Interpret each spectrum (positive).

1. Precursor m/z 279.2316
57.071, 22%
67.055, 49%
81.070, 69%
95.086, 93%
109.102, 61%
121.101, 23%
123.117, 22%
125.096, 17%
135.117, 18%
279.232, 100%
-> Ion formula C18H31O2+; adduct and structure open. Class: Fatty Acyls. Observed at 10.5 min.
Peak formulas, by exact mass: 57.071 C4H9+; 67.055 C5H7+; 81.070 C6H9+ loss of C12H22O2; 95.086 C7H11+ loss of C11H20O2; 109.102 C8H13+ loss of C10H18O2; 121.101 C9H13+ loss of C9H18O2; 123.117 C9H15+ loss of C9H16O2; 125.096 C8H13O+ loss of C10H18O; 135.117 C10H15+ loss of C8H16O2; 279.232 C18H31O2+ precursor

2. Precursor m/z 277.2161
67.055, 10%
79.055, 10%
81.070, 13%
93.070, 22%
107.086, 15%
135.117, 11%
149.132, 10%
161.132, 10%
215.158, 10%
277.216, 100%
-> Ion formula C18H29O2+; adduct and structure open. May be an in-source fragment. Observed at 10.4 min.
Peak formulas, by exact mass: 67.055 C5H7+; 79.055 C6H7+ loss of C12H22O2; 81.070 C6H9+ loss of C12H20O2; 93.070 C7H9+ loss of C11H20O2; 107.086 C8H11+ loss of C10H18O2; 135.117 C10H15+ loss of C8H14O2; 149.132 C11H17+ loss of C7H12O2; 161.132 C12H17+ loss of C6H12O2; 277.216 C18H29O2+ precursor

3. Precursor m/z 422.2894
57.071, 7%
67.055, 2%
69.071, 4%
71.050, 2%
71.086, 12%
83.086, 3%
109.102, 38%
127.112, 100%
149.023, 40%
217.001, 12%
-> Ion formula C24H40NO5+; adduct and structure open. Observed at 11.0 min.
Peak formulas, by exact mass: 57.071 C4H9+; 71.086 C5H11+; 109.102 C8H13+; 127.112 C8H15O+; 149.023 C8H5O3+

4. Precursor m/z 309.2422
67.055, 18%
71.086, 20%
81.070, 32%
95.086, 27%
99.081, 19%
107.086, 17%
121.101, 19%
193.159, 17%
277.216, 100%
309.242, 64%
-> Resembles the [M+H-H2O]+ spectrum of FA 18:1;O methyl ester (m/z 295.2632); the precursor differs by +O -H2. (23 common, 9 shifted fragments) Ion formula C19H33O3+. The formula is firmer than the structure. Observed at 10.5 min.
Peak formulas, by exact mass: 67.055 C5H7+; 71.086 C5H11+; 81.070 C6H9+; 95.086 C7H11+; 99.081 C6H11O+; 107.086 C8H11+; 121.101 C9H13+ loss of C10H20O3; 193.159 C13H21O+ loss of C6H12O2; 277.216 C18H29O2+ loss of CH4O; 309.242 C19H33O3+ precursor

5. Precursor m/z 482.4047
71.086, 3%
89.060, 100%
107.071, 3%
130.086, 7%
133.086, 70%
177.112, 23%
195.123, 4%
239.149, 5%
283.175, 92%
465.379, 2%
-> Ion C25H56NO7+, likely [M+NH4]+ of C25H52O7; structure open. Class: Organooxygen compounds. Observed at 11.0 min.
Peak formulas, by exact mass: 195.123 C8H19O5+; 239.149 C10H23O6+; 283.175 C12H27O7+ loss of C13H29N
Ranked candidates for C25H52O7 [M+NH4]+: CCCCCCCCCCCCCOCCOCCOCCOCCOCCOCCO (28%); CCCCCCCCCCCC(C)OCCOCCOCCOCCOCCOCCO (in silico) (6%); none of these (66%)

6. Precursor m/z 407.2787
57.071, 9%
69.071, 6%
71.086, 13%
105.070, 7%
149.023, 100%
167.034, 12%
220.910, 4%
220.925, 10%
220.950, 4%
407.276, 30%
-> Ion C24H39O5+, likely [M+H]+ of C24H38O5; structure open. Class: Benzene and substituted derivatives. Observed at 11.0 min.
Peak formulas, by exact mass: 57.071 C4H9+; 69.071 C5H9+; 71.086 C5H11+; 105.070 C8H9+; 149.023 C8H5O3+; 167.034 C8H7O4+; 407.276 C24H39O5+ precursor

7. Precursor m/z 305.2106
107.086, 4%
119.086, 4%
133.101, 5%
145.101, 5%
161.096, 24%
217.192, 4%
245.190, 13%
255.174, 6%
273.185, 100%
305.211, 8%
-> Ion formula C19H29O3+; adduct and structure open. Observed at 10.2 min.
Peak formulas, by exact mass: 119.086 C9H11+ loss of C10H18O3; 133.101 C10H13+ loss of C9H16O3; 145.101 C11H13+ loss of C8H16O3; 161.096 C11H13O+ loss of C8H16O2; 245.190 C17H25O+ loss of C2H4O2; 255.174 C18H23O+ loss of CH6O2; 273.185 C18H25O2+ loss of CH4O; 305.211 C19H29O3+ precursor
Ranked candidates for C19H28O3 [M+H]+: CCC=CC=C1C(=O)C=CC1CCCCCCCC(=O)OC (21%); none of these (79%)

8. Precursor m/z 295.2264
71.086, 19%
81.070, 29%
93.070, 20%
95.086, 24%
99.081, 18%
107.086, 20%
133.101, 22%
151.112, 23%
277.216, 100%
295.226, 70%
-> Ion formula C18H31O3+; adduct and structure open. Observed at 10.3 min.
Peak formulas, by exact mass: 71.086 C5H11+; 81.070 C6H9+; 93.070 C7H9+; 95.086 C7H11+; 99.081 C6H11O+ loss of C12H20O2; 107.086 C8H11+ loss of C10H20O3; 133.101 C10H13+ loss of C8H18O3; 151.112 C10H15O+ loss of C8H16O2; 277.216 C18H29O2+ loss of H2O; 295.226 C18H31O3+ precursor

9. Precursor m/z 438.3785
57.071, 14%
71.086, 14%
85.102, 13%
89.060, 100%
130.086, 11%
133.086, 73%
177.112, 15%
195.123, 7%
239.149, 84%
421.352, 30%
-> Ion C23H52NO6+, likely [M+NH4]+ of C23H48O6; structure open. Class: Organooxygen compounds. Observed at 11.2 min.
Peak formulas, by exact mass: 57.071 C4H9+; 71.086 C5H11+; 85.102 C6H13+; 195.123 C8H19O5+; 239.149 C10H23O6+ loss of C13H29N; 421.352 C23H49O6+ loss of NH3
Ranked candidates for C23H48O6 [M+NH4]+: 2-[2-[2-[2-(2-tridecoxyethoxy)ethoxy]ethoxy]ethoxy]ethanol, CCCCCCCCCCCCCOCCOCCOCCOCCOCCO (30%); none of these (70%)

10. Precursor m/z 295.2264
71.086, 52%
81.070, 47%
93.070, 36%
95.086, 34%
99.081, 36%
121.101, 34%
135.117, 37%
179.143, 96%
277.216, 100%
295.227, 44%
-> Ion formula C18H31O3+; adduct and structure open. Class: Fatty Acyls. Observed at 10.2 min.
Peak formulas, by exact mass: 71.086 C5H11+; 81.070 C6H9+; 93.070 C7H9+; 95.086 C7H11+; 99.081 C6H11O+ loss of C12H20O2; 121.101 C9H13+ loss of C9H18O3; 135.117 C10H15+ loss of C8H16O3; 179.143 C12H19O+ loss of C6H12O2; 277.216 C18H29O2+ loss of H2O; 295.227 C18H31O3+ precursor

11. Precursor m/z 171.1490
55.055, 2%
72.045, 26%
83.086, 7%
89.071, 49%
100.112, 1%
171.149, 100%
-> Ion C9H19N2O+, likely [M+H]+ of C9H18N2O; structure open. Observed at 11.0 min.
Peak formulas, by exact mass: 72.045 C3H6NO+ loss of C6H13N; 83.086 C6H11+ loss of C3H8N2O; 89.071 C3H9N2O+ loss of C6H10; 171.149 C9H19N2O+ precursor
Ranked candidates for C9H18N2O [M+H]+: 3-Cyclohexyl-1,1-dimethylurea, CN(C)C(=O)NC1CCCCC1 (28%); none of these (72%)

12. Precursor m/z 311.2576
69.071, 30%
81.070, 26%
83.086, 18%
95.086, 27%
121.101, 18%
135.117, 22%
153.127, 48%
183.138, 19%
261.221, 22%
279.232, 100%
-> Ion formula C19H35O3+; adduct and structure open. May be an in-source fragment. Observed at 11.1 min.
Peak formulas, by exact mass: 69.071 C5H9+; 81.070 C6H9+; 83.086 C6H11+; 95.086 C7H11+; 121.101 C9H13+ loss of C10H22O3; 135.117 C10H15+ loss of C9H20O3; 153.127 C10H17O+ loss of C9H18O2; 183.138 C11H19O2+ loss of C8H16O; 261.221 C18H29O+ loss of CH6O2; 279.232 C18H31O2+ loss of CH4O

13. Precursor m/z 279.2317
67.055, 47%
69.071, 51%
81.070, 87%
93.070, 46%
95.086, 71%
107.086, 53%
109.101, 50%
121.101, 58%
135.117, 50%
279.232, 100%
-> Ion formula C18H31O2+; adduct and structure open. Class: Fatty Acyls. May be an in-source fragment. Observed at 11.2 min.
Peak formulas, by exact mass: 67.055 C5H7+; 69.071 C5H9+; 81.070 C6H9+ loss of C12H22O2; 93.070 C7H9+ loss of C11H22O2; 95.086 C7H11+ loss of C11H20O2; 107.086 C8H11+ loss of C10H20O2; 109.101 C8H13+ loss of C10H18O2; 121.101 C9H13+ loss of C9H18O2; 135.117 C10H15+ loss of C8H16O2; 279.232 C18H31O2+ precursor

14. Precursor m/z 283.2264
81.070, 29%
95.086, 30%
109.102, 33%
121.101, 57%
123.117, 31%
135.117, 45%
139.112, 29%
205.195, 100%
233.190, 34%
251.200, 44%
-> Ion formula C17H31O3+; adduct and structure open. Observed at 10.7 min.
Peak formulas, by exact mass: 81.070 C6H9+; 95.086 C7H11+ loss of C10H20O3; 109.102 C8H13+ loss of C9H18O3; 121.101 C9H13+ loss of C8H18O3; 123.117 C9H15+ loss of C8H16O3; 135.117 C10H15+ loss of C7H16O3; 139.112 C9H15O+ loss of C8H16O2; 205.195 C15H25+ loss of C2H6O3; 233.190 C16H25O+ loss of CH6O2; 251.200 C16H27O2+ loss of CH4O

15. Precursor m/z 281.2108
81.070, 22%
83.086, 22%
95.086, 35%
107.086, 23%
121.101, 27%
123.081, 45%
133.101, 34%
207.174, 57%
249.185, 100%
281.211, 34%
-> Ion formula C17H29O3+; adduct and structure open. Observed at 10.4 min.
Peak formulas, by exact mass: 81.070 C6H9+; 83.086 C6H11+ loss of C11H18O3; 95.086 C7H11+ loss of C10H18O3; 107.086 C8H11+ loss of C9H18O3; 121.101 C9H13+ loss of C8H16O3; 123.081 C8H11O+ loss of C9H18O2; 133.101 C10H13+ loss of C7H16O3; 207.174 C14H23O+ loss of C3H6O2; 249.185 C16H25O2+ loss of CH4O; 281.211 C17H29O3+ precursor

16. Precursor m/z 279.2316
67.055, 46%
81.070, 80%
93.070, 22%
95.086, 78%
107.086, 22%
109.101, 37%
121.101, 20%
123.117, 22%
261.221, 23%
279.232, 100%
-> Ion formula C18H31O2+; adduct and structure open. Class: Fatty Acyls. Observed at 10.8 min.
Peak formulas, by exact mass: 67.055 C5H7+; 81.070 C6H9+ loss of C12H22O2; 93.070 C7H9+ loss of C11H22O2; 95.086 C7H11+ loss of C11H20O2; 107.086 C8H11+ loss of C10H20O2; 109.101 C8H13+ loss of C10H18O2; 121.101 C9H13+ loss of C9H18O2; 123.117 C9H15+ loss of C9H16O2; 261.221 C18H29O+ loss of H2O; 279.232 C18H31O2+ precursor

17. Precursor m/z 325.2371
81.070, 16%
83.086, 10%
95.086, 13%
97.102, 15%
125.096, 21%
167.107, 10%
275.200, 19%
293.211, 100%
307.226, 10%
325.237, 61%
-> Ion C19H33O4+, likely [M+H]+ of C19H32O4; structure open. Observed at 10.5 min.
Peak formulas, by exact mass: 81.070 C6H9+; 83.086 C6H11+; 95.086 C7H11+; 97.102 C7H13+; 125.096 C8H13O+; 167.107 C10H15O2+ loss of C9H18O2; 275.200 C18H27O2+ loss of CH6O2; 293.211 C18H29O3+ loss of CH4O; 325.237 C19H33O4+ precursor

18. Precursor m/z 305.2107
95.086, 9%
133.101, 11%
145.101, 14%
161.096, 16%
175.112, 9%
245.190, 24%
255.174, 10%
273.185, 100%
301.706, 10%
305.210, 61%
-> Ion formula C19H29O3+; adduct and structure open. Observed at 10.3 min.
Peak formulas, by exact mass: 95.086 C7H11+; 133.101 C10H13+ loss of C9H16O3; 145.101 C11H13+ loss of C8H16O3; 161.096 C11H13O+ loss of C8H16O2; 175.112 C12H15O+ loss of C7H14O2; 245.190 C17H25O+ loss of C2H4O2; 255.174 C18H23O+ loss of CH6O2; 273.185 C18H25O2+ loss of CH4O; 305.210 C19H29O3+ precursor
Ranked candidates for C19H28O3 [M+H]+: CCC=CC=C1C(=O)C=CC1CCCCCCCC(=O)OC (21%); none of these (79%)

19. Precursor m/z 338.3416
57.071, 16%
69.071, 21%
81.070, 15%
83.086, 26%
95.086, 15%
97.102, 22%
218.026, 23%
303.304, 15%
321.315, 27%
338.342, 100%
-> [M+H]+ of FA 22:1 amide, C22H43NO. Observed at 10.8 min.
Peak formulas, by exact mass: 57.071 C4H9+; 69.071 C5H9+; 81.070 C6H9+; 83.086 C6H11+; 95.086 C7H11+; 97.102 C7H13+; 303.304 C22H39+ loss of H2O + NH3; 321.315 C22H41O+ loss of NH3; 338.342 C22H44NO+ precursor

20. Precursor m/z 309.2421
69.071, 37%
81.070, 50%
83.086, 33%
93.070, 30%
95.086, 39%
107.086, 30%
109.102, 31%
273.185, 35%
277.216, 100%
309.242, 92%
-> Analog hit: FA 18:1;O methyl ester | [M+H-H2O]+ | delta +13.9793 | +O -H2. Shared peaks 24, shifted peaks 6. That gives C19H33O3+. Treat the relationship as a lead only. Observed at 10.2 min.
Peak formulas, by exact mass: 69.071 C5H9+; 81.070 C6H9+; 83.086 C6H11+; 93.070 C7H9+; 95.086 C7H11+; 107.086 C8H11+; 109.102 C8H13+; 277.216 C18H29O2+ loss of CH4O; 309.242 C19H33O3+ precursor

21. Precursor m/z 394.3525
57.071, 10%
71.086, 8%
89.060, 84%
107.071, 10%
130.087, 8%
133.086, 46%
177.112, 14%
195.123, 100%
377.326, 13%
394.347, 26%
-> Ion C21H48NO5+, likely [M+NH4]+ of C21H44O5; structure open. Class: Organooxygen compounds. Observed at 11.3 min.
Peak formulas, by exact mass: 57.071 C4H9+; 71.086 C5H11+; 107.071 C4H11O3+; 195.123 C8H19O5+ loss of C13H29N; 377.326 C21H45O5+ loss of NH3
Ranked candidates for C21H44O5 [M+NH4]+: 2-[2-[2-(2-tridecoxyethoxy)ethoxy]ethoxy]ethanol, CCCCCCCCCCCCCOCCOCCOCCOCCO (13%); 2-[2-[2-(2-tridecan-7-yloxyethoxy)ethoxy]ethoxy]ethanol, CCCCCCC(CCCCCC)OCCOCCOCCOCCO (6%); CCCCCCCCCCCC(C)OCCOCCOCCOCCO (in silico) (4%); none of these (77%)

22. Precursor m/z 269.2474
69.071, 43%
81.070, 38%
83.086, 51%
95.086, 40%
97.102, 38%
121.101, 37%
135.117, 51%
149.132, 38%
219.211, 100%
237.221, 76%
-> Ion formula C17H33O2+; adduct and structure open. Class: Fatty Acyls. Observed at 10.8 min.
Peak formulas, by exact mass: 69.071 C5H9+; 81.070 C6H9+ loss of C11H24O2; 83.086 C6H11+ loss of C11H22O2; 95.086 C7H11+ loss of C10H22O2; 97.102 C7H13+ loss of C10H20O2; 121.101 C9H13+ loss of C8H20O2; 135.117 C10H15+ loss of C7H18O2; 219.211 C16H27+ loss of CH6O2; 237.221 C16H29O+ loss of CH4O
Ranked candidates for C17H34O3 [M+H-H2O]+: methyl 7-hydroxyhexadecanoate, CCCCCCCCCC(O)CCCCCC(=O)OC (7%); methyl 10-hydroxyhexadecanoate, CCCCCCC(O)CCCCCCCCC(=O)OC (7%); methyl 8-hydroxyhexadecanoate, CCCCCCCCC(O)CCCCCCC(=O)OC (6%); methyl 6-hydroxyhexadecanoate, CCCCCCCCCCC(O)CCCCC(=O)OC (5%); methyl 9-hydroxyhexadecanoate, CCCCCCCC(O)CCCCCCCC(=O)OC (3%); none of these (72%)

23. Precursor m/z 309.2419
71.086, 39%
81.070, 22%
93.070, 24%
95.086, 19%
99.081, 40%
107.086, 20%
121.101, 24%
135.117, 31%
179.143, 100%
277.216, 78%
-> Ion formula C19H33O3+; adduct and structure open. Class: Fatty Acyls. Observed at 10.8 min.
Peak formulas, by exact mass: 71.086 C5H11+; 81.070 C6H9+; 93.070 C7H9+; 95.086 C7H11+; 99.081 C6H11O+; 107.086 C8H11+; 121.101 C9H13+ loss of C10H20O3; 135.117 C10H15+ loss of C9H18O3; 179.143 C12H19O+ loss of C7H14O2; 277.216 C18H29O2+ loss of CH4O

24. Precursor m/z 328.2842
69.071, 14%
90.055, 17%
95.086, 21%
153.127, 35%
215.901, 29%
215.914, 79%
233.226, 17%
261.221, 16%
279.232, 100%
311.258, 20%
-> Ion formula C19H38NO3+; adduct and structure open. Observed at 11.1 min.
Peak formulas, by exact mass: 69.071 C5H9+; 95.086 C7H11+; 153.127 C10H17O+ loss of C9H21NO2; 233.226 C17H29+ loss of C2H9NO3; 261.221 C18H29O+ loss of CH9NO2; 279.232 C18H31O2+ loss of CH7NO; 311.258 C19H35O3+ loss of NH3

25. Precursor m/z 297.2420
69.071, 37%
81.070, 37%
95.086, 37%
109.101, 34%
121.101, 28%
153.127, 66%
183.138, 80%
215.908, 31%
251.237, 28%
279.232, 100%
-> Ion formula C18H33O3+; adduct and structure open. Observed at 10.6 min.
Peak formulas, by exact mass: 69.071 C5H9+; 81.070 C6H9+; 95.086 C7H11+; 109.101 C8H13+ loss of C10H20O3; 121.101 C9H13+ loss of C9H20O3; 153.127 C10H17O+ loss of C8H16O2; 183.138 C11H19O2+ loss of C7H14O; 251.237 C17H31O+ loss of CH2O2; 279.232 C18H31O2+ loss of H2O

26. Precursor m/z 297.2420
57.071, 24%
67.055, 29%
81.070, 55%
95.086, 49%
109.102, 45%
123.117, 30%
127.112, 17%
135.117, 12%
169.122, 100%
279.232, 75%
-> Ion formula C18H33O3+; adduct and structure open. Observed at 10.5 min.
Peak formulas, by exact mass: 57.071 C4H9+; 67.055 C5H7+; 81.070 C6H9+; 95.086 C7H11+; 109.102 C8H13+ loss of C10H20O3; 123.117 C9H15+ loss of C9H18O3; 127.112 C8H15O+ loss of C10H18O2; 135.117 C10H15+ loss of C8H18O3; 169.122 C10H17O2+ loss of C8H16O; 279.232 C18H31O2+ loss of H2O

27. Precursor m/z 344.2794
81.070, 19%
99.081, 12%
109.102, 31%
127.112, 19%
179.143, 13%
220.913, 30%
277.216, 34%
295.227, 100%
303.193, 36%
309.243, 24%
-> Ion C19H38NO4+, likely [M+NH4]+ of C19H34O4; structure open. Class: Fatty Acyls. Observed at 10.4 min.
Peak formulas, by exact mass: 81.070 C6H9+; 99.081 C6H11O+; 109.102 C8H13+; 127.112 C8H15O+; 179.143 C12H19O+ loss of C7H19NO3; 277.216 C18H29O2+ loss of CH9NO2; 295.227 C18H31O3+ loss of CH7NO; 309.243 C19H33O3+ loss of H2O + NH3

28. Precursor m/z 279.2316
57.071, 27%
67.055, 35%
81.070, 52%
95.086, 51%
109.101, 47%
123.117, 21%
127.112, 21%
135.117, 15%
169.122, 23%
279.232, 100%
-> Ion formula C18H31O2+; adduct and structure open. Class: Fatty Acyls. May be an in-source fragment. Observed at 11.1 min.
Peak formulas, by exact mass: 57.071 C4H9+; 67.055 C5H7+; 81.070 C6H9+ loss of C12H22O2; 95.086 C7H11+ loss of C11H20O2; 109.101 C8H13+ loss of C10H18O2; 123.117 C9H15+ loss of C9H16O2; 127.112 C8H15O+ loss of C10H16O; 135.117 C10H15+ loss of C8H16O2; 169.122 C10H17O2+ loss of C8H14; 279.232 C18H31O2+ precursor

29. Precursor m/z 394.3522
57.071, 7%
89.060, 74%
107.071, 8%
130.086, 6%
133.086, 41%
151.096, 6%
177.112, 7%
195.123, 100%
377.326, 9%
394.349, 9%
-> Ion C21H48NO5+, likely [M+NH4]+ of C21H44O5; structure open. Class: Organooxygen compounds. Observed at 11.2 min.
Peak formulas, by exact mass: 57.071 C4H9+; 107.071 C4H11O3+; 151.096 C6H15O4+; 195.123 C8H19O5+ loss of C13H29N; 377.326 C21H45O5+ loss of NH3; 394.349 C21H48NO5+ precursor
Ranked candidates for C21H44O5 [M+NH4]+: 2-[2-[2-(2-tridecoxyethoxy)ethoxy]ethoxy]ethanol, CCCCCCCCCCCCCOCCOCCOCCOCCO (30%); 2-[2-[2-[2-(11-methyldodecoxy)ethoxy]ethoxy]ethoxy]ethanol, CC(C)CCCCCCCCCCOCCOCCOCCOCCO (5%); none of these (65%)

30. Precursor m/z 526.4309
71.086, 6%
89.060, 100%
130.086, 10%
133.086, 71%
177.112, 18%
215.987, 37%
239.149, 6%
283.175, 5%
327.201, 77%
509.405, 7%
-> Ion C27H60NO8+, likely [M+NH4]+ of C27H56O8; structure open. Class: Organooxygen compounds. Observed at 11.1 min.
Peak formulas, by exact mass: 71.086 C5H11+; 239.149 C10H23O6+; 283.175 C12H27O7+; 327.201 C14H31O8+ loss of C13H29N; 509.405 C27H57O8+ loss of NH3
Ranked candidates for C27H56O8 [M+NH4]+: CCCCCCCCCCCCCOCCOCCOCCOCCOCCOCCOCCO (19%); CCCCCCCCCCCC(C)OCCOCCOCCOCCOCCOCCOCCO (in silico) (10%); none of these (71%)

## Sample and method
Source given for the study: environmental samples
Preparation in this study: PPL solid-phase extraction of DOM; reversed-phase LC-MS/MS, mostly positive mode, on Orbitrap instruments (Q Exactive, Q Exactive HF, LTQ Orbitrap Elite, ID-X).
Extract: PPL solid-phase extraction
Material: algae extract
Method: laboratory 8
Project: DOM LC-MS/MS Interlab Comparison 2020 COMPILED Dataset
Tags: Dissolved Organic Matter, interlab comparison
